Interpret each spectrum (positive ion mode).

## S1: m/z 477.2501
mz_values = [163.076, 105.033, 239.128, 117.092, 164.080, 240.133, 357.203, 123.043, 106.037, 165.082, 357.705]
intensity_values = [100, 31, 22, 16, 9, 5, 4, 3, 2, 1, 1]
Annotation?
Main product ions: 239.128 C13H19O4+, 163.076 C10H11O2+, 117.092 C6H13O2+, 105.033 C7H5O+. The ion is C26H37O8+. (p = 0.99). Retention time: 213 s.
Ranked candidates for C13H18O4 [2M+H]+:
1-(2-hydroxypropoxy)propan-2-yl benzoate, CC(O)COCC(C)OC(=O)c1ccccc1 (0.30)
3-(3-hydroxypropoxy)propyl benzoate, O=C(OCCCOCCCO)c1ccccc1 (0.12)
1-(1-hydroxypropan-2-yloxy)propan-2-yl benzoate, CC(CO)OCC(C)OC(=O)c1ccccc1 (0.08)
2-(2-hydroxypropoxy)propyl benzoate, CC(O)COC(C)COC(=O)c1ccccc1 (0.07)
other (0.43)

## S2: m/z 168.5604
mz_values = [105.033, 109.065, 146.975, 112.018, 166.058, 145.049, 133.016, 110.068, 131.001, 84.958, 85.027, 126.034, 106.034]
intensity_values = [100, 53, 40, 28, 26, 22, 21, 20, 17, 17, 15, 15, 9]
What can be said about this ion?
Unassigned. Retention time: 215 s.

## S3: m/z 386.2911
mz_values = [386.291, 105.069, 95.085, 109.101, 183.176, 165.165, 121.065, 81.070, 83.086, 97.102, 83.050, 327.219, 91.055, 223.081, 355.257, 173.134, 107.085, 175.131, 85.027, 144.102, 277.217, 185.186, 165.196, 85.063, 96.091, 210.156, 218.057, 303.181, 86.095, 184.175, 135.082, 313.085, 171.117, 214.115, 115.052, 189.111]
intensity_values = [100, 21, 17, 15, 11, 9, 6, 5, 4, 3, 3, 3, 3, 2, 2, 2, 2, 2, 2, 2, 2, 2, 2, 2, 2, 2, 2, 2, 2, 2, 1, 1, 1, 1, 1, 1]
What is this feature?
Peaks explained: 121.065 C8H9O+, 109.101 C8H13+, 105.069 C8H9+, 95.085 C7H11+. The ion is C21H40NO5+. (p = 0.95). Retention time: 238 s.

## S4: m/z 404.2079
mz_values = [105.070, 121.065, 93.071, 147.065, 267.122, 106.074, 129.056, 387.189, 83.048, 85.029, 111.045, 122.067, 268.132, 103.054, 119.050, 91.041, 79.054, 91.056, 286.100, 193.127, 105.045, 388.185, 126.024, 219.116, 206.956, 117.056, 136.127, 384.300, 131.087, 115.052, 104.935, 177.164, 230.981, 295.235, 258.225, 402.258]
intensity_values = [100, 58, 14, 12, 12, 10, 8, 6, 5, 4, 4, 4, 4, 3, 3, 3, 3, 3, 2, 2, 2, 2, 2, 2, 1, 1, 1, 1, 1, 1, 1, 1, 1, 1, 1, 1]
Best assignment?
Fragments: 147.065 C6H11O4+, 121.065 C8H9O+, 105.070 C8H9+, 93.071 C7H9+. Ion C22H30NO6+, likely [M+NH4]+ of C22H26O6; structure open. (p = 0.93). Retention time: 241 s.
Ranked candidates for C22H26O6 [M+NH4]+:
Cc1ccc(C2OC3COC(c4ccc(C)cc4)OC3C(C(O)CO)O2)cc1 (0.47)
Cc1ccc(C2OCC(C(O)C(O)C3COC(c4ccc(C)cc4)O3)O2)cc1 (0.09)
Cc1ccccc1C1OC2COC(c3ccccc3C)OC2C(C(O)CO)O1 (0.04)
Cc1ccc(C2OCC(C3OC(c4ccc(C)cc4)OC3C(O)CO)O2)cc1 (0.03)
other (0.37)

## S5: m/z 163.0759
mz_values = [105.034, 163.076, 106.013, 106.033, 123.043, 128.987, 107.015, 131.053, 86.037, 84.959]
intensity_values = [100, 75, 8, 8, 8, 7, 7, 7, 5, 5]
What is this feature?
Fragment formulas: 123.043 C7H7O2+, 105.034 C7H5O+. Ion C10H11O2+, likely [M+H]+ of C10H10O2; structure open. Class: Benzene and substituted derivatives. (p = 0.98). Retention time: 244 s.
Ranked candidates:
Allyl benzoate, C=CCOC(=O)c1ccccc1 as [M+H]+ (0.41)
2-hydroxypropyl benzoate, CC(O)COC(=O)c1ccccc1 as [M+H-H2O]+ (0.10)
[6-(2-methoxyethenyl)cyclohexa-2,4-dien-1-ylidene]methanone, COC=CC1C=CC=CC1=C=O as [M+H]+ (0.06)
prop-1-en-2-yl benzoate, C=C(C)OC(=O)c1ccccc1 as [M+H]+ (0.03)
other (0.40)

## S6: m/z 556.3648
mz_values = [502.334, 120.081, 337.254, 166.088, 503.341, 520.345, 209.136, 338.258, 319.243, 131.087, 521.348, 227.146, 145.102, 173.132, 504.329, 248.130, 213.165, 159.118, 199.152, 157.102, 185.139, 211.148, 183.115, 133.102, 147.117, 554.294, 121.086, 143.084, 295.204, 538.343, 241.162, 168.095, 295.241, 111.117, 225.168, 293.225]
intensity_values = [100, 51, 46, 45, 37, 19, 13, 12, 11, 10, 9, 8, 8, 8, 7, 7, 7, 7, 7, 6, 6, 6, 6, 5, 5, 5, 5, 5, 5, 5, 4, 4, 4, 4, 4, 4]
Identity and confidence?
Assigned ions: 520.345 C33H46NO4+, 502.334 C33H44NO3+, 337.254 C24H33O+, 120.081 C8H10N+. Phe-CA, CC(CCC(=O)NC(Cc1ccccc1)C(=O)O)C1CCC2C3C(O)CC4CC(O)CCC4(C)C3CC(O)C12C or a close isomer (C33H49NO6, [M+H]+). Class: Steroids and steroid derivatives. (p = 0.91). Retention time: 253 s.
Ranked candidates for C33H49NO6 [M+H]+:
Phe-CA, CC(CCC(=O)NC(Cc1ccccc1)C(=O)O)C1CCC2C3C(O)CC4CC(O)CCC4(C)C3CC(O)C12C (0.46)
other (0.54)

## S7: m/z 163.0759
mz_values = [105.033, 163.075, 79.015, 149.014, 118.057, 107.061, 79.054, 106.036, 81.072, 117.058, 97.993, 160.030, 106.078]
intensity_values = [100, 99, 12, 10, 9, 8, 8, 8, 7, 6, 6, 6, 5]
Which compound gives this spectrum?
Fragment formulas: 105.033 C7H5O+, 79.054 C6H7+. Ion C10H11O2+, likely [M+H]+ of C10H10O2; structure open. (p = 0.92). Retention time: 263 s.
Ranked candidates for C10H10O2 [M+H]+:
Allyl benzoate, C=CCOC(=O)c1ccccc1 (0.32)
1-(7-methoxycyclohepta-1,3,4,6-tetraen-1-yl)ethanone, COC1=CC=C=CC=C1C(C)=O (0.22)
Benzoylacetone, CC(=O)CC(=O)c1ccccc1 (0.10)
other (0.36)

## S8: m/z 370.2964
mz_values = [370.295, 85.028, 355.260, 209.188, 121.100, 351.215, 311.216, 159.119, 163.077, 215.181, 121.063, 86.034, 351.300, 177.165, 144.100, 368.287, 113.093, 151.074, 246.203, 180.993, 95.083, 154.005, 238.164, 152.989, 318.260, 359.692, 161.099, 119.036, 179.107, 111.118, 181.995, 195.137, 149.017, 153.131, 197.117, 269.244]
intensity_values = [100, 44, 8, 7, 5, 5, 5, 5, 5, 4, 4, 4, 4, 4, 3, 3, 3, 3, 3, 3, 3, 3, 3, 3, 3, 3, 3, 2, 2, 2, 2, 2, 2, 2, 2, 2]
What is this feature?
Peaks explained: 197.117 C11H17O3+, 179.107 C11H15O2+, 85.028 C4H5O2+. The ion is C21H40NO4+. (p = 0.96). Retention time: 264 s.

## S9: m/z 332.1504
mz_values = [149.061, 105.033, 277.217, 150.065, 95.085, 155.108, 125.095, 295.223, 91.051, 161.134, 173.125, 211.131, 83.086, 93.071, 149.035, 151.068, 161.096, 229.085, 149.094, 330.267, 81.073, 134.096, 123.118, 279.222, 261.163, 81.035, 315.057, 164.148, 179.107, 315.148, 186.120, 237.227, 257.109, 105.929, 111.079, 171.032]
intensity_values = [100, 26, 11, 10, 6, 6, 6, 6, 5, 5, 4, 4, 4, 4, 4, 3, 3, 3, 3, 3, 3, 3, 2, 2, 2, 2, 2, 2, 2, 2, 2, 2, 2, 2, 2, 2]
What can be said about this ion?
The ion is C18H22NO5+. (p = 0.95). Retention time: 269 s.

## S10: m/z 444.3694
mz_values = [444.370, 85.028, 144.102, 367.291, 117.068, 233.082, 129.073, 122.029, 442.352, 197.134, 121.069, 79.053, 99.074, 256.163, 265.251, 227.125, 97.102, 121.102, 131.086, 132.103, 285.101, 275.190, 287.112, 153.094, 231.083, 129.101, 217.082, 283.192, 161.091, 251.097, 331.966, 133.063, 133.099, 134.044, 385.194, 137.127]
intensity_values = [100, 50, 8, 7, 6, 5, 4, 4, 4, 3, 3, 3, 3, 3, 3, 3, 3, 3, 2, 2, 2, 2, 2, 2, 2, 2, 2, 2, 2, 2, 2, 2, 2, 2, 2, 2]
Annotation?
Fragment formulas: 144.102 C7H14NO2+, 131.086 C10H11+, 97.102 C7H13+, 85.028 C4H5O2+. [M+H]+ of CAR 18:0;O, C25H49NO5 (rule-based lipid annotation). The places of the oxygens and of any double bond are not determined. Retention time: 270 s.

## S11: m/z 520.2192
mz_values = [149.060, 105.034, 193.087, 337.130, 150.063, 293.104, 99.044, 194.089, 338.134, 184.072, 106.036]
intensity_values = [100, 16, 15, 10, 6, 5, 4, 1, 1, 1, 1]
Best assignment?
Peaks explained: 149.060 C9H9O2+, 105.034 C7H5O+, 99.044 C5H7O2+. Ion C26H34NO10+, likely [M+NH4]+ of C26H30O10; structure open. Class: Benzene and substituted derivatives. (p = 0.97). Retention time: 289 s.
Ranked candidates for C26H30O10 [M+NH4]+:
O=C(CCC(=O)OCCOCCOC(=O)c1ccccc1)OCCOCCOC(=O)c1ccccc1 (in silico) (0.23)
other (0.77)

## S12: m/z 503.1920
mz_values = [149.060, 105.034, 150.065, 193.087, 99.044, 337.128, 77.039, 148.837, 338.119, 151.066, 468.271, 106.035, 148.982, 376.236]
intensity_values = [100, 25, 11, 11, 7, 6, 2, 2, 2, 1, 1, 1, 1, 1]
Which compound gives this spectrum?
Peaks explained: 149.060 C9H9O2+, 105.034 C7H5O+. Ion C26H31O10+, likely [M+H]+ of C26H30O10; structure open. (p = 0.97). Retention time: 290 s.
Ranked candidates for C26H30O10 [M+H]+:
O=C(CCC(=O)OCCOCCOC(=O)c1ccccc1)OCCOCCOC(=O)c1ccccc1 (in silico) (0.22)
other (0.78)

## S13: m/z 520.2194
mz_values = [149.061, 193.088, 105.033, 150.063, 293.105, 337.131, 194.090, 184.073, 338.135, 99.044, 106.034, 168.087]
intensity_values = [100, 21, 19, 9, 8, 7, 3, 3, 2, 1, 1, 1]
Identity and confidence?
Assigned ions: 149.061 C9H9O2+, 105.033 C7H5O+. The ion is C26H34NO10+. Class: Benzene and substituted derivatives. (p = 0.99). Retention time: 290 s.

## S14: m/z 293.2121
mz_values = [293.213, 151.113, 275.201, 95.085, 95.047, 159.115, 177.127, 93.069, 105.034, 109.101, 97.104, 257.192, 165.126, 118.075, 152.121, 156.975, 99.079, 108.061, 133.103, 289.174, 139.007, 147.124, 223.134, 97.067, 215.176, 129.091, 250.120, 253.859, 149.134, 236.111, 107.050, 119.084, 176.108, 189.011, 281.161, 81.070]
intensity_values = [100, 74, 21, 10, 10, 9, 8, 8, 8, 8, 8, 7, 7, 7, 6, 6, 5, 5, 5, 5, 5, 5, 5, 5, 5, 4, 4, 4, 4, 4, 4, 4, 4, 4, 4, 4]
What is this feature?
Peaks explained: 275.201 C18H27O2+, 177.127 C12H17O+, 151.113 C10H15O+, 95.085 C7H11+. The ion is C18H29O3+. (p = 0.99). Retention time: 294 s.

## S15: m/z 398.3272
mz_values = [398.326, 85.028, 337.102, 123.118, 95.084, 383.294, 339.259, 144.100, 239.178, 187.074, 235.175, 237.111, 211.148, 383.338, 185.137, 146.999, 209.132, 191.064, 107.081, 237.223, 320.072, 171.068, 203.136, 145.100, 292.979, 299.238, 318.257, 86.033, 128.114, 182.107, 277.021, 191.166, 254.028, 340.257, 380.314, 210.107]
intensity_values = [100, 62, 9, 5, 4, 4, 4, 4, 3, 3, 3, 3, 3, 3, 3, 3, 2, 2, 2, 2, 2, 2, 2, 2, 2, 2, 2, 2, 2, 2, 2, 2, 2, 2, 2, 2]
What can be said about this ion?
Fragments: 211.148 C16H19+, 123.118 C9H15+, 85.028 C4H5O2+. The ion is C23H44NO4+. Class: Fatty Acyls. (p = 0.97). Retention time: 294 s.

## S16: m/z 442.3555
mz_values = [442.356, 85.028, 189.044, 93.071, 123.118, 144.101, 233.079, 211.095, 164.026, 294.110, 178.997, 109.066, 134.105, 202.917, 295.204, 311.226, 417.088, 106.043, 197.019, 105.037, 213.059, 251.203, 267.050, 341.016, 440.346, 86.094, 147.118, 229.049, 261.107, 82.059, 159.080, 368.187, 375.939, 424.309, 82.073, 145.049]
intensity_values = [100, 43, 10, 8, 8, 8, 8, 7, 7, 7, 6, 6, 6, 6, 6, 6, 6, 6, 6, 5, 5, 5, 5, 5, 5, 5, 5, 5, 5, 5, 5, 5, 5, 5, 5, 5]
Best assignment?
Assigned ions: 93.071 C7H9+, 85.028 C4H5O2+. Level 3: CAR 18:1;O | C25H47NO5 | [M+H]+. Retention time: 295 s.

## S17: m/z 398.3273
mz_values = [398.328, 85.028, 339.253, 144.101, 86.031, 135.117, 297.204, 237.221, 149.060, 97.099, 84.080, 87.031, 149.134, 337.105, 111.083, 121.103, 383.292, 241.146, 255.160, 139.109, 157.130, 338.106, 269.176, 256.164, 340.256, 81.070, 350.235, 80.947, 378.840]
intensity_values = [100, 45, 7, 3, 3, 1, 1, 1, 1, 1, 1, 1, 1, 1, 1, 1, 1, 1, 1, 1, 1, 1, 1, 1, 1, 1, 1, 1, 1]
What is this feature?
Peaks explained: 339.253 C20H35O4+, 144.101 C7H14NO2+, 85.028 C4H5O2+. acylcarnitine; CAR 16:1; C23H43NO4; [M+H]+. Retention time: 296 s.

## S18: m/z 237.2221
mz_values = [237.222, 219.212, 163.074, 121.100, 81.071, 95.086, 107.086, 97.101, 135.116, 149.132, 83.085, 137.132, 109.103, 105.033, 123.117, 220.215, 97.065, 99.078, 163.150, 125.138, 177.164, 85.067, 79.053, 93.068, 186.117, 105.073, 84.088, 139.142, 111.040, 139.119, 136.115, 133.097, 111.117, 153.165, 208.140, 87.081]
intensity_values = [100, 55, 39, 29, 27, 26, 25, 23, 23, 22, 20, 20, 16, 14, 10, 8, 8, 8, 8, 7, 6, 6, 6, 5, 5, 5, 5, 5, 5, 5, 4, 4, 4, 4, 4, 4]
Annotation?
Assigned ions: 219.212 C16H27+, 121.100 C9H13+, 95.086 C7H11+. The ion is C16H29O+. (p = 1.00). Retention time: 307 s.
Ranked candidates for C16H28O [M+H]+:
Ambroxide, CC1(C)CCCC2(C)C1CCC1(C)OCCC12 (0.18)
Isobornyl cyclohexanol, CC1C2CC(CC2C2CCCC(O)C2)C1(C)C (0.04)
other (0.78)

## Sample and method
Species: Homo sapiens
Mass spectrometer: maXis
Study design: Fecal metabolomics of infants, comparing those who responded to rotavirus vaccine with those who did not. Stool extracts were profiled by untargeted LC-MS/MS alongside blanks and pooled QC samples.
Treatment: antibiotic use: <6 months
Clinical group: rotavirus vaccine non-responder
Extract: 90% ethanol
Material: stool
Cesarean delivery: No
Dataset: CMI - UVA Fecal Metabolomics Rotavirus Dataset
